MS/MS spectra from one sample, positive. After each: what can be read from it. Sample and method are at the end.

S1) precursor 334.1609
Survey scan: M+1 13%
mz[70.065] = 0.08 C4H8N+
mz[72.081] = 0.19 C4H10N+
mz[74.060] = 0.13 C3H8NO+
mz[84.081] = 0.08 C5H10N+
mz[86.097] = 0.55 C5H12N+
mz[98.060] = 0.12 C5H8NO+
mz[118.087] = 0.09 C5H12NO2+
mz[136.076] = 0.12 C8H10NO+ (C5H14N2O6 lost)
mz[143.082] = 0.12 C6H11N2O2+ (C7H13NO5 lost)
mz[144.066] = 0.07 C6H10NO3+ (C7H14N2O4 lost)
mz[155.118] = 0.10 C8H15N2O+ (C5H9NO6 lost)
mz[171.077] = 0.21 C7H11N2O3+ (C6H13NO4 lost)
mz[189.087] = 0.26 C7H13N2O4+ (C6H11NO3 lost)
mz[201.124] = 1.00 C9H17N2O3+ (C4H7NO4 lost)
mz[217.082] = 0.46 C8H13N2O5+ (C5H11NO2 lost)
mz[229.118] = 0.35 C10H17N2O4+ (C3H7NO3 lost)
mz[243.134] = 0.25 C11H19N2O4+ (C2H5NO3 lost)
mz[316.150] = 0.30 C13H22N3O6+ (H2O lost)
C13H24N3O7+; most likely C13H23N3O7 as [M+H]+. No structure assigned. (p = 0.98). tR 2.5 min. Energy setting: 30.

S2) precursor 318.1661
mz[70.065] = 0.10 C4H8N+
mz[72.081] = 0.45 C4H10N+
mz[84.081] = 0.29 C5H10N+
mz[86.097] = 1.00 C5H12N+
mz[88.040] = 0.21 C3H6NO2+
mz[130.087] = 0.16 C6H12NO2+ (C7H12N2O4 lost)
mz[142.087] = 0.10 C7H12NO2+ (C6H12N2O4 lost)
mz[171.149] = 0.22 C9H19N2O+ (C4H5NO5 lost)
mz[173.129] = 0.13 C8H17N2O2+ (C5H7NO4 lost)
mz[183.114] = 0.08 C9H15N2O2+ (C4H9NO4 lost)
mz[187.072] = 0.14 C7H11N2O4+ (C6H13NO2 lost)
mz[189.124] = 0.08 C8H17N2O3+ (C5H7NO3 lost)
mz[199.144] = 0.24 C10H19N2O2+ (C3H5NO4 lost)
mz[201.124] = 0.16 C9H17N2O3+ (C4H7NO3 lost)
mz[205.082] = 0.25 C7H13N2O5+ (C6H11NO lost)
mz[229.119] = 0.37 C10H17N2O4+ (C3H7NO2 lost)
mz[243.134] = 0.14 C11H19N2O4+ (C2H5NO2 lost)
mz[318.165] = 0.11 precursor
C13H24N3O6+; most likely C13H23N3O6 as [M+H]+. No structure assigned. (p = 0.94). tR 2.6 min. Energy setting: 30.

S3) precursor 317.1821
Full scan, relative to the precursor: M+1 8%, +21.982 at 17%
mz[70.065] = 0.07 C4H8N+
mz[72.081] = 0.05 C4H10N+
mz[84.045] = 0.10 C4H6NO+
mz[84.081] = 0.22 C5H10N+
mz[86.097] = 0.31 C5H12N+
mz[89.072] = 0.08 C3H9N2O+
mz[101.071] = 0.09 C4H9N2O+
mz[129.102] = 0.10 C6H13N2O+ (C7H12N2O4 lost)
mz[130.050] = 0.40 C5H8NO3+ (C8H17N3O2 lost)
mz[143.118] = 0.32 C7H15N2O+ (C6H10N2O4 lost)
mz[147.077] = 1.00 C5H11N2O3+ (C8H14N2O2 lost)
mz[171.113] = 0.07 C8H15N2O2+ (C5H10N2O3 lost)
mz[183.077] = 0.06 C8H11N2O3+ (C5H14N2O2 lost)
mz[200.104] = 0.20 C8H14N3O3+ (C5H11NO2 lost)
mz[317.181] = 0.05 precursor
C13H25N4O5+; most likely C13H24N4O5 as [M+H]+. No structure assigned. (p = 0.97). tR 2.4 min. Energy setting: 30.
Structure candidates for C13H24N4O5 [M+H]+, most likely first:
  Gly-Leu-Gln, CC(C)CC(NC(=O)CN)C(=O)NC(CCC(N)=O)C(=O)O: 0.17
  Gly-Ile-Gln, CCC(C)C(NC(=O)CN)C(=O)NC(CCC(N)=O)C(=O)O: 0.12
  other: 0.71

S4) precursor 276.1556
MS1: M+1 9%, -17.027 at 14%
mz[84.081] = 0.06 C5H10N+ (C6H12N2O5 lost)
mz[86.097] = 0.56 C5H12N+ (C6H10N2O5 lost)
mz[106.050] = 0.06 C3H8NO3+ (C8H14N2O2 lost)
mz[143.118] = 1.00 C7H15N2O+ (C4H7NO4 lost)
mz[171.113] = 0.41 C8H15N2O2+ (C3H7NO3 lost)
mz[230.104] = 0.07
mz[258.146] = 0.15 C11H20N3O4+ (H2O lost)
C11H22N3O5+; most likely C11H21N3O5 as [M+H]+. No structure assigned. Class: Polypeptides. (p = 0.95). tR 2.3 min. Energy setting: 30.
Structure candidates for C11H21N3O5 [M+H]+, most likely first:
  Gly-Leu-Ser, CC(C)CC(NC(=O)CN)C(=O)NC(CO)C(=O)O: 0.15
  other: 0.85

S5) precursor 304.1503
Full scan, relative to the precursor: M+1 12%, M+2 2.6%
mz[70.029] = 0.04 C3H4NO+
mz[72.081] = 0.36 C4H10N+
mz[74.024] = 0.05 C2H4NO2+
mz[84.081] = 0.05 C5H10N+
mz[86.097] = 0.05 C5H12N+
mz[113.071] = 0.06 C5H9N2O+ (C7H13NO5 lost)
mz[118.086] = 0.36 C5H12NO2+ (C7H10N2O4 lost)
mz[141.066] = 0.09 C6H9N2O2+ (C6H13NO4 lost)
mz[142.050] = 0.11 C6H8NO3+ (C6H14N2O3 lost)
mz[143.118] = 0.09 C7H15N2O+ (C5H7NO5 lost)
mz[159.077] = 1.00 C6H11N2O3+ (C6H11NO3 lost)
mz[187.072] = 0.78 C7H11N2O4+ (C5H11NO2 lost)
mz[189.124] = 0.09 C8H17N2O3+ (C4H5NO3 lost)
mz[240.135] = 0.08 C11H18N3O3+ (CH2O2 + H2O lost)
mz[286.141] = 0.06 C12H20N3O5+ (H2O lost)
mz[304.154] = 0.09
C12H22N3O6+; most likely C12H21N3O6 as [M+H]+. No structure assigned. (p = 0.99). tR 2.5 min. Energy setting: 30.

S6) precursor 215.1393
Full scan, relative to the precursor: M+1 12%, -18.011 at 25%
mz[70.065] = 0.11 C4H8N+ pyrrolinium (proline/pyrrolidine immonium)
mz[72.081] = 0.47 C4H10N+ valine immonium
mz[116.071] = 1.00 C5H10NO2+ from *N1CCCC1C(=O)O
mz[215.139] = 0.23 precursor
Putatively Valylproline (C10H18N2O3, [M+H]+): C1CC(C(=O)O)N(C(=O)C(N)C(C)C)C1. Compound class: Organic acids and derivatives > Carboxylic acids and derivatives. tR 2.7 min. Energy setting: 30.

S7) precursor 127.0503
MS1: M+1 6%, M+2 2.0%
mz[56.050] = 0.01 C3H6N+ (C2HNO2 lost)
mz[84.045] = 0.06 C4H6NO+ (HNCO lost)
mz[109.040] = 0.05 C5H5N2O+ (H2O lost)
mz[110.024] = 0.25 C5H4NO2+ (NH3 lost)
mz[127.050] = 1.00 precursor
Level 2: Thymine | C5H6N2O2 | [M+H]+ | c1(O)ncc(C)c(O)n1. tR 2.6 min. Energy setting: 30.

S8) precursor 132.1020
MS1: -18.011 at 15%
mz[55.054] = 0.09 C4H7+ (C2H7NO2 lost)
mz[72.081] = 1.00 C4H10N+ (C2H4O2 lost)
mz[86.097] = 0.60 C5H12N+ (CH2O2 lost)
mz[90.055] = 0.07 C3H8NO2+ (C3H6 lost)
mz[122.019] = 0.08
mz[132.102] = 0.05 precursor
C6H14NO2+; most likely C6H13NO2 as [M+H]+. No structure assigned. (p = 0.98). tR 2.3 min. Energy setting: 30.
Structure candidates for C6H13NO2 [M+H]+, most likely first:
  3-Aminocaproic acid, CCCC(N)CC(=O)O: 0.11
  beta-Homovaline, CC(C)C(N)CC(=O)O: 0.06
  other: 0.83

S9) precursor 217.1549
mz[71.049] = 0.06 C4H7O+ (C6H14N2O2 lost)
mz[72.081] = 0.78 C4H10N+ (C6H11NO3 lost)
mz[83.061] = 0.09 C4H7N2+ (C6H14O3 lost)
mz[84.045] = 0.24 C4H6NO+ (C6H15NO2 lost)
mz[84.081] = 0.24 C5H10N+ (C5H11NO3 lost)
mz[86.097] = 0.24 C5H12N+ (C5H9NO3 lost)
mz[88.076] = 0.08 C4H10NO+ (C6H11NO2 lost)
mz[101.071] = 0.07 C4H9N2O+ (C6H12O2 lost)
mz[102.055] = 0.09 C4H8NO2+ (C6H13NO lost)
mz[129.066] = 0.22 C5H9N2O2+ (C5H12O lost)
mz[129.102] = 0.08 C6H13N2O+ (C4H8O2 lost)
mz[130.050] = 1.00 C5H8NO3+ (C5H13N lost)
mz[147.076] = 0.32 C5H11N2O3+ (C5H10 lost)
mz[199.109] = 0.05
mz[200.091] = 0.06
mz[217.156] = 0.10 precursor
C10H21N2O3+; most likely C10H20N2O3 as [M+H]+. No structure assigned. Class: Carboxylic acids and derivatives. (p = 0.91). tR 2.6 min. Energy setting: 30.

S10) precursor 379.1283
mz[70.029] = 0.22 C3H4NO+
mz[70.065] = 0.22 C4H8N+
mz[84.081] = 0.38 C5H10N+
mz[104.053] = 0.38 C4H10NS+
mz[110.060] = 0.18 C6H8NO+
mz[113.071] = 0.18 C5H9N2O+
mz[116.070] = 0.15 C5H10NO2+
mz[127.050] = 0.14 C5H7N2O2+
mz[128.070] = 0.14 C6H10NO2+
mz[133.032] = 0.14 C5H9O2S+
mz[145.061] = 0.20 C5H9N2O3+
mz[150.059] = 1.00 C5H12NO2S+
mz[173.056] = 0.44 C6H9N2O4+
mz[185.055] = 0.16
mz[207.080] = 0.87 C7H15N2O3S+ (C6H8N2O4 lost)
mz[230.078] = 0.69 C8H12N3O5+ (C5H11NO2S lost)
mz[267.108] = 0.15 C11H15N4O4+ (C2H8O3S lost)
mz[379.126] = 0.24 precursor
C13H23N4O7S+; most likely C13H22N4O7S as [M+H]+. No structure assigned. Class: Polypeptides. (p = 0.96). tR 2.4 min. Energy setting: 30.

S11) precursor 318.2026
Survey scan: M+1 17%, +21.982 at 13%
mz[70.065] = 0.05 C4H8N+
mz[72.081] = 1.00 C4H10N+
mz[84.081] = 0.22 C5H10N+
mz[86.097] = 0.63 C5H12N+
mz[88.040] = 0.05 C3H6NO2+
mz[120.066] = 0.05 C4H10NO3+ (C10H18N2O2 lost)
mz[130.086] = 0.14 C6H12NO2+ (C8H16N2O3 lost)
mz[171.149] = 0.69 C9H19N2O+ (C5H9NO4 lost)
mz[173.129] = 0.15 C8H17N2O2+ (C6H11NO3 lost)
mz[183.113] = 0.06 C9H15N2O2+ (C5H13NO3 lost)
mz[199.144] = 0.67 C10H19N2O2+ (C4H9NO3 lost)
mz[201.124] = 0.17 C9H17N2O3+ (C5H11NO2 lost)
mz[205.083] = 0.16 C7H13N2O5+ (C7H15N lost)
mz[219.134] = 0.07 C9H19N2O4+ (C5H9NO lost)
mz[229.118] = 0.33 C10H17N2O4+ (C4H11NO lost)
mz[300.193] = 0.08 C14H26N3O4+ (H2O lost)
mz[318.204] = 0.29 precursor
C14H28N3O5+; most likely C14H27N3O5 as [M+H]+. No structure assigned. (p = 0.94). tR 2.6 min. Energy setting: 30.

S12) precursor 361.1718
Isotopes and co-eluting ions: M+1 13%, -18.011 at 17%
mz[86.097] = 0.48 C5H12N+
mz[87.056] = 0.07 C3H7N2O+
mz[133.061] = 0.50 C4H9N2O3+
mz[143.118] = 0.04 C7H15N2O+
mz[151.039] = 1.00 C8H7O3+
mz[155.118] = 0.07 C8H15N2O+
mz[173.129] = 0.09 C8H17N2O2+ (C6H8N2O5 lost)
mz[183.113] = 0.05 C9H15N2O2+ (C5H10N2O5 lost)
mz[191.066] = 0.09 C6H11N2O5+ (C8H14N2O2 lost)
mz[200.140] = 0.12 C9H18N3O2+ (C5H7NO5 lost)
mz[201.124] = 0.50 C9H17N2O3+ (C5H8N2O4 lost)
mz[228.134] = 0.06 C10H18N3O3+ (C4H7NO4 lost)
mz[229.119] = 0.22 C10H17N2O4+ (C4H8N2O3 lost)
mz[361.171] = 0.26 precursor
C14H25N4O7+; most likely C14H24N4O7 as [M+H]+. No structure assigned. (p = 0.94). tR 2.7 min. Energy setting: 30.

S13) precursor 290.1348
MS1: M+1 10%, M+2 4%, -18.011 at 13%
mz[70.029] = 0.20 C3H4NO+
mz[70.065] = 0.06 C4H8N+
mz[72.081] = 1.00 C4H10N+
mz[74.024] = 0.07 C2H4NO2+
mz[84.081] = 0.09 C5H10N+
mz[88.040] = 0.12 C3H6NO2+
mz[118.086] = 0.78 C5H12NO2+ (C6H8N2O4 lost)
mz[127.050] = 0.32 C5H7N2O2+ (C6H13NO4 lost)
mz[129.102] = 0.34 C6H13N2O+ (C5H7NO5 lost)
mz[145.061] = 0.38 C5H9N2O3+ (C6H11NO3 lost)
mz[173.056] = 0.53 C6H9N2O4+ (C5H11NO2 lost)
mz[175.107] = 0.32 C7H15N2O3+ (C4H5NO3 lost)
mz[209.092] = 0.06 C10H13N2O3+ (CH7NO3 lost)
mz[226.119] = 0.64 C10H16N3O3+ (CH2O2 + H2O lost)
mz[244.130] = 0.11 C10H18N3O4+ (CH2O2 lost)
mz[254.114] = 0.11 C11H16N3O4+ (2 H2O lost)
mz[272.124] = 0.29 C11H18N3O5+ (H2O lost)
mz[290.136] = 0.25 precursor
C11H20N3O6+; most likely C11H19N3O6 as [M+H]+. No structure assigned. Class: Polypeptides. (p = 0.99). tR 2.3 min. Energy setting: 30.
Structure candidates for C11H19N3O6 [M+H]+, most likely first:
  Asp-Gly-Val, CC(C)C(NC(=O)CNC(=O)C(N)CC(=O)O)C(=O)O: 0.43
  other: 0.57

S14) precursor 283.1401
mz[70.065] = 0.14 C4H8N+
mz[84.081] = 0.04 C5H10N+ (C7H9N3O4 lost)
mz[112.075] = 0.02 C6H10NO+ (C6H9N3O3 lost)
mz[116.071] = 0.11 C5H10NO2+ (C7H9N3O2 lost)
mz[126.066] = 0.07 C5H8N3O+ (C7H11NO3 lost)
mz[136.076] = 0.04 C8H10NO+ (C4H9N3O3 lost)
mz[151.062] = 0.11 C6H7N4O+ (C6H12O3 lost)
mz[158.081] = 0.04 C7H12NO3+ (C5H7N3O lost)
mz[178.098] = 0.46 C9H12N3O+ (C3H7NO3 lost)
mz[180.114] = 0.05 C9H14N3O+ (C3H5NO3 lost)
mz[196.108] = 0.03 C9H14N3O2+ (C3H5NO2 lost)
mz[220.107] = 0.02
mz[223.119] = 0.03 C10H15N4O2+ (C2H4O2 lost)
mz[224.103] = 0.03 C10H14N3O3+ (C2H5NO lost)
mz[241.130] = 0.15 C10H17N4O3+ (C2H2O lost)
mz[265.130] = 0.08 C12H17N4O3+ (H2O lost)
mz[283.140] = 1.00 precursor
C12H19N4O4+; most likely C12H18N4O4 as [M+H]+. No structure assigned. Class: Carboxylic acids and derivatives. (p = 0.88). tR 2.4 min. Energy setting: 30.

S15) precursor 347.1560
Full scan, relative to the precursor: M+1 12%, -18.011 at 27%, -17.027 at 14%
mz[70.029] = 0.43 C3H4NO+
mz[72.081] = 0.52 C4H10N+
mz[84.081] = 0.16 C5H10N+
mz[115.050] = 0.21 C4H7N2O2+
mz[118.086] = 0.38 C5H12NO2+
mz[141.102] = 0.28 C7H13N2O+
mz[152.071] = 0.19 C8H10NO2+ (C5H13N3O5 lost)
mz[157.061] = 0.26 C6H9N2O3+ (C7H14N2O4 lost)
mz[169.098] = 0.18 C8H13N2O2+ (C5H10N2O5 lost)
mz[184.109] = 0.19 C8H14N3O2+ (C5H9NO5 lost)
mz[185.056] = 0.40 C7H9N2O4+ (C6H14N2O3 lost)
mz[230.077] = 1.00 C8H12N3O5+ (C5H11NO2 lost)
mz[266.114] = 0.31 C12H16N3O4+ (CH7NO3 lost)
mz[284.124] = 0.67 C12H18N3O5+ (CH5NO2 lost)
mz[312.119] = 0.24 C13H18N3O6+ (H2O + NH3 lost)
mz[329.183] = 0.41
mz[330.129] = 0.24 C13H20N3O7+ (NH3 lost)
mz[347.156] = 0.20 precursor
C13H23N4O7+; most likely C13H22N4O7 as [M+H]+. No structure assigned. (p = 0.97). tR 2.5 min. Energy setting: 30.

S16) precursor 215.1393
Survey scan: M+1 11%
mz[70.065] = 0.13 C4H8N+ pyrrolinium (proline/pyrrolidine immonium)
mz[72.081] = 0.47 C4H10N+ valine immonium
mz[116.071] = 1.00 C5H10NO2+ from *N1CCCC1C(=O)O
mz[173.092] = 0.09
mz[215.139] = 0.21 precursor
[M+H]+ of Valylproline (C10H18N2O3); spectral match. CC(C)C(N)C(=O)N1CCCC1C(=O)O. tR 2.6 min. Energy setting: 30.

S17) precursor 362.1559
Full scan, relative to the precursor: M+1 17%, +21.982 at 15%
mz[70.029] = 0.10 C3H4NO+
mz[72.081] = 0.22 C4H10N+
mz[84.045] = 0.19 C4H6NO+
mz[86.097] = 0.12 C5H12N+
mz[102.055] = 0.41 C4H8NO2+
mz[118.086] = 0.12 C5H12NO2+
mz[130.050] = 0.13 C5H8NO3+
mz[172.061] = 0.06 C7H10NO4+ (C7H14N2O4 lost)
mz[182.045] = 0.15 C8H8NO4+ (C6H16N2O4 lost)
mz[183.113] = 0.11 C9H15N2O2+ (C5H9NO6 lost)
mz[199.072] = 0.11 C8H11N2O4+ (C6H13NO4 lost)
mz[201.124] = 0.30 C9H17N2O3+ (C5H7NO5 lost)
mz[217.082] = 0.55 C8H13N2O5+ (C6H11NO3 lost)
mz[228.051] = 0.09 C9H10NO6+ (C5H14N2O2 lost)
mz[229.119] = 0.15 C10H17N2O4+ (C4H7NO4 lost)
mz[230.067] = 0.11
mz[245.077] = 1.00 C9H13N2O6+ (C5H11NO2 lost)
mz[362.160] = 0.14 precursor
C14H24N3O8+; most likely C14H23N3O8 as [M+H]+. No structure assigned. (p = 0.98). tR 2.6 min. Energy setting: 30.
Structure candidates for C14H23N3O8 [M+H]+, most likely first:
  Asp-Glu-Val, CC(C)C(NC(=O)C(CCC(=O)O)NC(=O)C(N)CC(=O)O)C(=O)O: 0.45
  other: 0.55

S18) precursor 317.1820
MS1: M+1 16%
mz[70.065] = 0.07 C4H8N+
mz[72.081] = 0.68 C4H10N+
mz[83.061] = 0.20 C4H7N2+
mz[84.045] = 0.17 C4H6NO+
mz[84.081] = 0.12 C5H10N+
mz[86.097] = 0.10 C5H12N+
mz[101.071] = 0.11 C4H9N2O+
mz[118.086] = 0.85 C5H12NO2+ (C8H13N3O3 lost)
mz[154.098] = 0.53 C7H12N3O+ (C6H13NO4 lost)
mz[155.082] = 0.37 C7H11N2O2+ (C6H14N2O3 lost)
mz[172.108] = 0.12 C7H14N3O2+ (C6H11NO3 lost)
mz[182.093] = 0.30 C8H12N3O2+ (C5H13NO3 lost)
mz[183.077] = 0.13 C8H11N2O3+ (C5H14N2O2 lost)
mz[189.124] = 0.11 C8H17N2O3+ (C5H8N2O2 lost)
mz[200.103] = 0.19 C8H14N3O3+ (C5H11NO2 lost)
mz[299.172] = 1.00 C13H23N4O4+ (H2O lost)
mz[300.154] = 0.15
mz[317.185] = 0.11 precursor
C13H25N4O5+; most likely C13H24N4O5 as [M+H]+. No structure assigned. (p = 0.99). tR 2.3 min. Energy setting: 30.
Structure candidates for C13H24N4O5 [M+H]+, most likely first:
  Gln-Ala-Val, CC(NC(=O)C(N)CCC(N)=O)C(=O)NC(C(=O)O)C(C)C: 0.47
  other: 0.53

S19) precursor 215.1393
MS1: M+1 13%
mz[70.065] = 0.12 C4H8N+ pyrrolinium (proline/pyrrolidine immonium)
mz[72.081] = 0.56 C4H10N+ valine immonium
mz[116.071] = 1.00 C5H10NO2+ from *N1CCCC1C(=O)O
mz[215.140] = 0.23 precursor
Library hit: Valylproline; C10H18N2O3; [M+H]+; CC(C)C(N)C(=O)N1CCCC1C(=O)O. Belongs to Organic acids and derivatives / Carboxylic acids and derivatives. tR 2.5 min. Energy setting: 30.

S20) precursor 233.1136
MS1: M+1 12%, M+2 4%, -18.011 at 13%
mz[70.029] = 0.15 C3H4NO+ (C6H13NO4 lost)
mz[70.065] = 0.15 C4H8N+ (C5H9NO5 lost)
mz[72.081] = 0.60 C4H10N+ (C5H7NO5 lost)
mz[84.081] = 0.06 C5H10N+ (C4H7NO5 lost)
mz[88.040] = 0.40 C3H6NO2+ (C6H11NO3 lost)
mz[118.086] = 0.53 C5H12NO2+ (C4H5NO3 lost)
mz[127.087] = 0.16 C6H11N2O+ (C3H6O4 lost)
mz[142.087] = 0.10 C7H12NO2+ (C2H5NO3 lost)
mz[152.071] = 0.46 C8H10NO2+ (CH7NO3 lost)
mz[156.077] = 0.04
mz[169.098] = 0.06 C8H13N2O2+ (CH2O2 + H2O lost)
mz[170.082] = 0.06 C8H12NO3+ (CH5NO2 lost)
mz[173.092] = 0.06 C7H13N2O3+ (C2H4O2 lost)
mz[187.108] = 1.00 C8H15N2O3+ (CH2O2 lost)
mz[198.076] = 0.48 C9H12NO4+ (H2O + NH3 lost)
mz[213.124] = 0.05
mz[215.103] = 0.18 C9H15N2O4+ (H2O lost)
mz[233.114] = 0.36 precursor
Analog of aspartylleucine (CC(C)CC(NC(=O)C(N)CC(=O)O)C(=O)O); mass difference -14.0157, -CH2. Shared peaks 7, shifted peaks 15. Formula C9H16N2O5, [M+H]+. Probably one CH2 fewer (demethylated form or lower homolog); the site is not known. The scaffold is a hypothesis. tR 2.3 min. Energy setting: 30.

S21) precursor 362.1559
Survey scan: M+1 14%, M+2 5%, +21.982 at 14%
mz[56.050] = 0.23 C3H6N+
mz[70.029] = 0.25 C3H4NO+
mz[72.081] = 0.28 C4H10N+
mz[84.045] = 0.22 C4H6NO+
mz[86.097] = 0.16 C5H12N+
mz[102.055] = 0.41 C4H8NO2+
mz[104.053] = 0.17
mz[118.086] = 0.26 C5H12NO2+
mz[133.061] = 0.17 C4H9N2O3+
mz[150.059] = 0.21
mz[151.039] = 0.12 C8H7O3+
mz[152.043] = 0.17
mz[181.061] = 0.14 C8H9N2O3+ (C6H15NO5 lost)
mz[182.045] = 0.15 C8H8NO4+ (C6H16N2O4 lost)
mz[185.056] = 0.16 C7H9N2O4+ (C7H15NO4 lost)
mz[217.082] = 0.68 C8H13N2O5+ (C6H11NO3 lost)
mz[245.077] = 1.00 C9H13N2O6+ (C5H11NO2 lost)
mz[268.093] = 0.51 C11H14N3O5+ (C3H10O3 lost)
C14H24N3O8+; most likely C14H23N3O8 as [M+H]+. No structure assigned. (p = 0.98). tR 2.7 min. Energy setting: 30.
Structure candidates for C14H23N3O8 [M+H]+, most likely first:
  Asp-Glu-Val, CC(C)C(NC(=O)C(CCC(=O)O)NC(=O)C(N)CC(=O)O)C(=O)O: 0.48
  other: 0.52

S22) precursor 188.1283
mz[58.065] = 0.06 C3H8N+ (C6H10O3 lost)
mz[70.065] = 0.07 C4H8N+ (C5H10O3 lost)
mz[72.081] = 0.08 C4H10N+ (C5H8O3 lost)
mz[84.045] = 0.10 C4H6NO+ (C5H12O2 lost)
mz[84.081] = 0.09 C5H10N+ (C4H8O3 lost)
mz[86.061] = 0.13 C4H8NO+ (C5H10O2 lost)
mz[86.097] = 0.08 C5H12N+ (C4H6O3 lost)
mz[98.060] = 0.23 C5H8NO+ (C4H10O2 lost)
mz[99.044] = 0.08 C5H7O2+ (C4H11NO lost)
mz[100.076] = 0.10 C5H10NO+ (C4H8O2 lost)
mz[124.001] = 0.06
mz[128.070] = 0.10 C6H10NO2+ (C3H8O lost)
mz[133.913] = 0.06
mz[142.087] = 0.47 C7H12NO2+ (C2H6O lost)
mz[142.123] = 1.00 C8H16NO+ (CH2O2 lost)
mz[152.071] = 0.06
mz[170.082] = 0.17
mz[188.128] = 0.17 precursor
C9H18NO3+; most likely C9H17NO3 as [M+H]+. No structure assigned. Class: Carboxylic acids and derivatives. (p = 0.93). tR 2.5 min. Energy setting: 30.
Structure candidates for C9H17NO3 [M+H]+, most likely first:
  4-methyl-2-(2-oxopropylamino)pentanoic acid, CC(=O)CNC(CC(C)C)C(=O)O: 0.20
  3-methyl-2-(2-oxopropylamino)pentanoic acid, CCC(C)C(NCC(C)=O)C(=O)O: 0.05
  other: 0.75

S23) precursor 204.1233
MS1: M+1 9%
mz[60.045] = 0.04 C2H6NO+ (C7H12O3 lost)
mz[84.045] = 0.12 C4H6NO+ (C5H12O3 lost)
mz[98.060] = 0.05 C5H8NO+ (C4H10O3 lost)
mz[102.055] = 0.04 C4H8NO2+ (C5H10O2 lost)
mz[112.112] = 0.23 C7H14N+ (C2H4O4 lost)
mz[126.055] = 0.24 C6H8NO2+ (C3H10O2 lost)
mz[138.055] = 0.11 C7H8NO2+ (C2H10O2 lost)
mz[144.066] = 0.14 C6H10NO3+ (C3H8O lost)
mz[158.118] = 1.00 C8H16NO2+ (CH2O2 lost)
mz[168.066] = 0.05
mz[186.077] = 0.06
mz[204.123] = 0.11 precursor
Composition C9H18NO4+; not identified further. Class: Carboxylic acids and derivatives. (p = 1.00). tR 2.5 min. Energy setting: 30.

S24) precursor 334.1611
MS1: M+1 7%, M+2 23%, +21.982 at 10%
mz[60.045] = 0.12 C2H6NO+
mz[70.065] = 0.10 C4H8N+
mz[72.081] = 0.25 C4H10N+
mz[74.060] = 0.19 C3H8NO+
mz[84.045] = 0.08 C4H6NO+
mz[84.081] = 0.16 C5H10N+
mz[86.097] = 0.39 C5H12N+
mz[87.056] = 0.10 C3H7N2O+
mz[118.086] = 0.23 C5H12NO2+
mz[129.066] = 0.08 C5H9N2O2+
mz[171.076] = 0.15 C7H11N2O3+ (C6H13NO4 lost)
mz[173.129] = 1.00 C8H17N2O2+ (C5H7NO5 lost)
mz[189.087] = 0.15 C7H13N2O4+ (C6H11NO3 lost)
mz[201.124] = 0.46 C9H17N2O3+ (C4H7NO4 lost)
mz[209.952] = 0.06
mz[217.082] = 0.45 C8H13N2O5+ (C5H11NO2 lost)
mz[233.113] = 0.14 C9H17N2O5+ (C4H7NO2 lost)
mz[316.149] = 0.07
C13H24N3O7+; most likely C13H23N3O7 as [M+H]+. No structure assigned. (p = 0.95). tR 2.7 min. Energy setting: 30.

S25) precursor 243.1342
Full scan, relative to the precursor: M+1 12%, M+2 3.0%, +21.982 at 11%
mz[61.029] = 0.01 C2H5O2+ (C9H14N2O2 lost)
mz[70.065] = 0.01 C4H8N+ (C7H11NO4 lost)
mz[84.081] = 0.01 C5H10N+ (C6H9NO4 lost)
mz[86.097] = 0.02 C5H12N+ (C6H7NO4 lost)
mz[127.051] = 0.02 C5H7N2O2+ (C6H12O2 lost)
mz[134.084] = 0.02
mz[135.092] = 0.03 C8H11N2+ (C3H8O4 lost)
mz[147.092] = 0.07 C9H11N2+ (C2H8O4 lost)
mz[161.107] = 0.05 C10H13N2+ (CH6O4 lost)
mz[163.088] = 0.02 C9H11N2O+ (C2H8O3 lost)
mz[165.103] = 0.04 C9H13N2O+ (C2H6O3 lost)
mz[177.103] = 0.03 C10H13N2O+ (CH6O3 lost)
mz[189.102] = 0.18 C11H13N2O+ (3 H2O lost)
mz[207.113] = 0.17 C11H15N2O2+ (2 H2O lost)
mz[225.124] = 0.20 C11H17N2O3+ (H2O lost)
mz[243.134] = 1.00 precursor
C11H19N2O4+; most likely C11H18N2O4 as [M+H]+. No structure assigned. (p = 0.97). tR 2.6 min. Energy setting: 30.

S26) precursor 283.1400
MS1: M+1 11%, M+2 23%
mz[56.050] = 0.05 C3H6N+
mz[70.065] = 0.12 C4H8N+
mz[74.071] = 0.09
mz[84.081] = 0.14 C5H10N+ (C7H9N3O4 lost)
mz[114.066] = 0.27 C4H8N3O+ (C8H11NO3 lost)
mz[120.081] = 0.07 C8H10N+ (C4H9N3O4 lost)
mz[140.082] = 0.08 C6H10N3O+ (C6H9NO3 lost)
mz[152.082] = 0.19 C7H10N3O+ (C5H9NO3 lost)
mz[160.088] = 0.07
mz[162.103] = 0.06 C9H12N3+ (C3H7NO4 lost)
mz[177.115] = 0.06 C11H15NO+•
mz[178.098] = 0.20 C9H12N3O+ (C3H7NO3 lost)
mz[179.130] = 0.07 C9H15N4+ (C3H4O4 lost)
mz[195.125] = 0.22 C9H15N4O+ (C3H4O3 lost)
mz[237.135] = 0.07 C11H17N4O2+ (CH2O2 lost)
mz[241.129] = 0.25 C10H17N4O3+ (C2H2O lost)
mz[265.131] = 0.14
mz[283.141] = 1.00 precursor
C12H19N4O4+; most likely C12H18N4O4 as [M+H]+. No structure assigned. Class: Carboxylic acids and derivatives. (p = 0.85). tR 2.6 min. Energy setting: 30.

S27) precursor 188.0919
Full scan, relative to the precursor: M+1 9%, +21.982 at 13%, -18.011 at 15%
mz[98.060] = 0.47 C5H8NO+ (C3H6O3 lost)
mz[142.086] = 1.00 C7H12NO2+ (CH2O2 lost)
mz[188.093] = 0.06 precursor
C8H14NO4+; most likely C8H13NO4 as [M+H]+. No structure assigned. (p = 0.79). tR 2.5 min. Energy setting: 30.
Structure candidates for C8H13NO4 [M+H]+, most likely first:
  2-hydroxy-4-(2-oxopyrrolidin-1-yl)butanoic acid, O=C(O)C(O)CCN1CCCC1=O: 0.24
  2-hydroxy-2-methyl-3-(2-oxopyrrolidin-1-yl)propanoic acid, CC(O)(CN1CCCC1=O)C(=O)O: 0.04
  other: 0.72

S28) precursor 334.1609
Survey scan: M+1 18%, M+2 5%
mz[70.065] = 0.05 C4H8N+
mz[72.081] = 0.12 C4H10N+
mz[74.060] = 0.08 C3H8NO+
mz[84.081] = 0.10 C5H10N+
mz[86.097] = 0.40 C5H12N+
mz[88.040] = 0.07 C3H6NO2+
mz[118.086] = 0.09 C5H12NO2+
mz[126.055] = 0.06 C6H8NO2+
mz[144.066] = 0.22 C6H10NO3+ (C7H14N2O4 lost)
mz[156.102] = 0.06 C8H14NO2+ (C5H10N2O5 lost)
mz[171.077] = 0.09 C7H11N2O3+ (C6H13NO4 lost)
mz[183.113] = 0.08 C9H15N2O2+ (C4H9NO5 lost)
mz[189.087] = 0.27 C7H13N2O4+ (C6H11NO3 lost)
mz[201.124] = 1.00 C9H17N2O3+ (C4H7NO4 lost)
mz[217.082] = 0.50 C8H13N2O5+ (C5H11NO2 lost)
mz[219.134] = 0.06 C9H19N2O4+ (C4H5NO3 lost)
mz[229.119] = 0.38 C10H17N2O4+ (C3H7NO3 lost)
mz[316.151] = 0.19 C13H22N3O6+ (H2O lost)
C13H24N3O7+; most likely C13H23N3O7 as [M+H]+. No structure assigned. (p = 1.00). tR 2.4 min. Energy setting: 30.

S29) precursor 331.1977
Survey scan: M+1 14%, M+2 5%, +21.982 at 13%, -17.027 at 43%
mz[70.065] = 0.07 C4H8N+
mz[72.081] = 0.04 C4H10N+
mz[84.045] = 0.09 C4H6NO+
mz[84.081] = 0.15 C5H10N+
mz[86.097] = 0.32 C5H12N+
mz[101.071] = 0.05 C4H9N2O+
mz[129.102] = 0.15 C6H13N2O+
mz[130.050] = 0.33 C5H8NO3+
mz[147.077] = 1.00 C5H11N2O3+ (C9H16N2O2 lost)
mz[157.134] = 0.25 C8H17N2O+ (C6H10N2O4 lost)
mz[185.129] = 0.08 C9H17N2O2+ (C5H10N2O3 lost)
mz[260.161] = 0.06 C11H22N3O4+ (C3H5NO lost)
mz[267.134] = 0.07 C13H19N2O4+ (CH8N2O lost)
mz[285.109] = 0.06
C14H27N4O5+; most likely C14H26N4O5 as [M+H]+. No structure assigned. Class: Polypeptides. (p = 0.98). tR 2.3 min. Energy setting: 30.
Structure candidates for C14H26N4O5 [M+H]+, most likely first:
  Ala-Leu-Gln, CC(C)CC(NC(=O)C(C)N)C(=O)NC(CCC(N)=O)C(=O)O: 0.25
  Ala-Ile-Gln, CCC(C)C(NC(=O)C(C)N)C(=O)NC(CCC(N)=O)C(=O)O: 0.11
  other: 0.64

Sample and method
Instrument: Thermo Q Exactive Orbitrap
Preparation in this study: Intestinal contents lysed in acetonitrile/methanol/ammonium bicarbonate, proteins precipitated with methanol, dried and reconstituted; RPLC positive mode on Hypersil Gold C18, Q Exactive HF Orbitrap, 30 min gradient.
Run type: pooled QC
Sample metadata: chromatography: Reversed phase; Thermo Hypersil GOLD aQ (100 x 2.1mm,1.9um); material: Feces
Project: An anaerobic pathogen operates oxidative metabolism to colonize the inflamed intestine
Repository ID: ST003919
